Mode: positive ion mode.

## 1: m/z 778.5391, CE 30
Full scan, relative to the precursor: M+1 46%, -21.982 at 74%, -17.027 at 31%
60.0811 (2); 86.0965 (9) C5H12N+; 104.1072 (1); 125.0000 (4) C2H6O4P+; 184.0735 (100) C5H15NO4P+; 778.5388 (3) C44H77NO8P+ precursor
Result: Lipid: PC 36:6 (C44H76NO8P, [M+H]+). Retention time: 217 s.

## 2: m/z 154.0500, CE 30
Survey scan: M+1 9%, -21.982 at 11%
126.0551 (36) C6H8NO2+; 136.0398 (1); 136.0758 (2); 154.0500 (100) C7H8NO3+ precursor
Result: Likely formula C7H7NO3 ([M+H]+, ion C7H8NO3+). Class: Pyridines and derivatives. Confidence 0.99. Retention time: 221 s.

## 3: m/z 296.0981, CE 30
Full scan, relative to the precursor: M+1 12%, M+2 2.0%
117.0546 (7) C5H9O3+; 141.0187 (8) C6H5O4+; 153.0185 (10) C7H5O4+; 155.0338 (8) C7H7O4+; 171.0291 (8) C7H7O5+; 183.0292 (34) C8H7O5+; 201.0396 (19) C8H9O6+; 243.0504 (40) C10H11O7+; 261.0608 (100) C10H13O8+; 296.0965 (13) C10H18NO9+ precursor
Result: Likely formula C10H14O9 ([M+NH4]+, ion C10H18NO9+). Confidence 0.99. Retention time: 216 s.

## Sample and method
Sample origin: Arabidopsis thaliana
Instrument: Thermo Q Exactive HF hybrid Orbitrap
Sample: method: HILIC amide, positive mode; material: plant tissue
Study: Arabidopsis Nit1 knockout metabolomics
Accession: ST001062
